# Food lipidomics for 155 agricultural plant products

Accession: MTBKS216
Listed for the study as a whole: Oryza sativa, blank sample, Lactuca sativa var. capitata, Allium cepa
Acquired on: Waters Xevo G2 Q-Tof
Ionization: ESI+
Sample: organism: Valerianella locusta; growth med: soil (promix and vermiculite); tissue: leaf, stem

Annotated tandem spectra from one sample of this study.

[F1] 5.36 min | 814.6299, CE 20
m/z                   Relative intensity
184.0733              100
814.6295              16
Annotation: Level 3: PC 38:2 | C46H88NO8P | [M+H]+.
Assigned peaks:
184.0733 C5H15NO4P+
814.6295 C46H89NO8P+ precursor

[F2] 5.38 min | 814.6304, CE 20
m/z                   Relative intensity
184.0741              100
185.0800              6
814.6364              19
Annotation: PC 38:2, C46H88NO8P, [M+H]+; phosphatidylcholine by its class-specific fragments.
Assigned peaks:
184.0741 C5H15NO4P+
814.6364 C46H89NO8P+ precursor

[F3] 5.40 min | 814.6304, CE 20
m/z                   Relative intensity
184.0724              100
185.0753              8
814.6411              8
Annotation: Lipid: PC 38:2 (C46H88NO8P, [M+H]+).
Assigned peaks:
184.0724 C5H15NO4P+
814.6411 C46H89NO8P+ precursor

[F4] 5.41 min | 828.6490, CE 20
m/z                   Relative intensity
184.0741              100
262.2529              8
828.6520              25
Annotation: Ion formula C47H91NO8P+; adduct and structure open. Likely class: Glycerophospholipids. Confidence 0.99.
Assigned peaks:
184.0741 C5H15NO4P+
262.2529 C18H32N+
828.6520 C47H91NO8P+ precursor

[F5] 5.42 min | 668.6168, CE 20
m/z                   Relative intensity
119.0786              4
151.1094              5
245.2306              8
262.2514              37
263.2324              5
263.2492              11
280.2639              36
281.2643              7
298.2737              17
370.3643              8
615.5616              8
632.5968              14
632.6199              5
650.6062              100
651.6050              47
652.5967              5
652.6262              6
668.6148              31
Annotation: C41H82NO5+; most likely C41H81NO5 as [M+H]+. No structure assigned. Likely class: Sphingolipids. Confidence 0.97.
Assigned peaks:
262.2514 C18H32N+
280.2639 C18H34NO+
298.2737 C18H36NO2+
632.5968 C41H78NO3+ (2 H2O lost)
650.6062 C41H80NO4+ (H2O lost)
668.6148 C41H82NO5+ precursor

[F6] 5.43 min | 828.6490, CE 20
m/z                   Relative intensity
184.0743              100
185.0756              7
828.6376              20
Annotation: Ion formula C47H91NO8P+; adduct and structure open. Likely class: Glycerophospholipids. Confidence 0.99.

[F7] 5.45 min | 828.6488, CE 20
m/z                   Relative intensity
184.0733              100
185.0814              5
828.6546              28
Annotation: Ion formula C47H91NO8P+; adduct and structure open. Likely class: Glycerophospholipids. Confidence 0.99.
Assigned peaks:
184.0733 C5H15NO4P+
185.0814 C9H13O4+
828.6546 C47H91NO8P+ precursor

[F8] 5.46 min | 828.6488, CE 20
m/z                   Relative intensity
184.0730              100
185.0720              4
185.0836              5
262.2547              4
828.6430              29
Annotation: Ion formula C47H91NO8P+; adduct and structure open. Likely class: Glycerophospholipids. Confidence 0.99.
Assigned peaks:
184.0730 C5H15NO4P+
262.2547 C18H32N+
828.6430 C47H91NO8P+ precursor

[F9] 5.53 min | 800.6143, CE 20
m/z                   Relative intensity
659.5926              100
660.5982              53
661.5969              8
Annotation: [M+H]+ of PE 40:2, C45H86NO8P (rule-based lipid annotation).

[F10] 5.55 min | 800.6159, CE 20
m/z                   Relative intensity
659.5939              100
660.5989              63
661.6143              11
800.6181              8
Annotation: [M+H]+ of PE 40:2, C45H86NO8P (rule-based lipid annotation).
Assigned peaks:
659.5939 C43H79O4+
661.6143 C43H81O4+
800.6181 C45H87NO8P+ precursor

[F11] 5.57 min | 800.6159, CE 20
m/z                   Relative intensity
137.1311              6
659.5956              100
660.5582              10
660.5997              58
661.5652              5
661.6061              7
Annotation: Fragments are those of a phosphatidylethanolamine. Mass fits PE 40:2, C45H86NO8P, as [M+H]+.
Assigned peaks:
659.5956 C43H79O4+
660.5582 C41H74NO5+

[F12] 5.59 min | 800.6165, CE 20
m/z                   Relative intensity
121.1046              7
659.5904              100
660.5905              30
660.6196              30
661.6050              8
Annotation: Level 3: PE 40:2 | C45H86NO8P | [M+H]+.
Assigned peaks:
660.5905 C42H78NO4+

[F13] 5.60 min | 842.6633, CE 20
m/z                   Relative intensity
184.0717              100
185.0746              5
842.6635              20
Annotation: Ion formula C48H93NO8P+; adduct and structure open. Likely class: Glycerophospholipids. Confidence 0.99.
Assigned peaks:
184.0717 C9H12O4+•
842.6635 C48H93NO8P+ precursor

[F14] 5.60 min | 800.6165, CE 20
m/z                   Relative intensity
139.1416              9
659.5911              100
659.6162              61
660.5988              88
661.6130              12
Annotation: Lipid: PE 40:2 (C45H86NO8P, [M+H]+).
Assigned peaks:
661.6130 C43H81O4+

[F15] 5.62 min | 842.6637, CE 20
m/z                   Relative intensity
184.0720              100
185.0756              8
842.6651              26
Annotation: C48H93NO8P+; most likely C48H92NO8P as [M+H]+. No structure assigned. Likely class: Glycerophospholipids. Confidence 0.99.
Assigned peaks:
184.0720 C5H15NO4P+
842.6651 C48H93NO8P+ precursor

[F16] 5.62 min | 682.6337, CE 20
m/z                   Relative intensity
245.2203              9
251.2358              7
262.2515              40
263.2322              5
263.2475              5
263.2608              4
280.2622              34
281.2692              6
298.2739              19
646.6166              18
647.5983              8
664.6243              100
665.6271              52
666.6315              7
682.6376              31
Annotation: Ion formula C42H84NO5+; adduct and structure open. Likely class: Sphingolipids. Confidence 1.00.
Assigned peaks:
251.2358 C17H31O+
262.2515 C18H32N+
280.2622 C18H34NO+
298.2739 C18H36NO2+
646.6166 C42H80NO3+ (2 H2O lost)
647.5983 C42H79O4+ (H2O + NH3 lost)
664.6243 C42H82NO4+ (H2O lost)
682.6376 C42H84NO5+ precursor

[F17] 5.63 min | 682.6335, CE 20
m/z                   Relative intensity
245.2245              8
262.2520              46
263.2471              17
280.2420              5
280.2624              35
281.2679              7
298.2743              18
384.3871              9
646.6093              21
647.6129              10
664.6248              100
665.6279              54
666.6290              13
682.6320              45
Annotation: Ion formula C42H84NO5+; adduct and structure open. Likely class: Sphingolipids. Confidence 1.00.
Assigned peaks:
245.2245 C18H29+
262.2520 C18H32N+
280.2624 C18H34NO+
298.2743 C18H36NO2+
646.6093 C42H80NO3+ (2 H2O lost)
664.6248 C42H82NO4+ (H2O lost)
682.6320 C42H84NO5+ precursor

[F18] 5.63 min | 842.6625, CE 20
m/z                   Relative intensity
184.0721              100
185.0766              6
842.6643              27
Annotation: C48H93NO8P+; most likely C48H92NO8P as [M+H]+. No structure assigned. Likely class: Glycerophospholipids. Confidence 0.95.
Assigned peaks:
184.0721 C5H15NO4P+
842.6643 C48H93NO8P+ precursor

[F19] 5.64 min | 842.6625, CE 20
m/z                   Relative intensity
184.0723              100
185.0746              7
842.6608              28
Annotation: C48H93NO8P+; most likely C48H92NO8P as [M+H]+. No structure assigned. Likely class: Glycerophospholipids. Confidence 0.99.
Assigned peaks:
184.0723 C5H15NO4P+
842.6608 C48H93NO8P+ precursor

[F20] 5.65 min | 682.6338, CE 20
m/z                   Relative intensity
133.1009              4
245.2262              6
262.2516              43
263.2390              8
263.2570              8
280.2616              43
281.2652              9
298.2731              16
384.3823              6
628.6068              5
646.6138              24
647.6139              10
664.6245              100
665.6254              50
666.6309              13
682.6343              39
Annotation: C42H84NO5+; most likely C42H83NO5 as [M+H]+. No structure assigned. Likely class: Sphingolipids. Confidence 0.99.
Assigned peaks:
133.1009 C10H13+
245.2262 C18H29+
262.2516 C18H32N+
263.2390 C18H31O+
280.2616 C18H34NO+
298.2731 C18H36NO2+
384.3823 C24H50NO2+
628.6068 C42H78NO2+ (3 H2O lost)
646.6138 C42H80NO3+ (2 H2O lost)
664.6245 C42H82NO4+ (H2O lost)
682.6343 C42H84NO5+ precursor
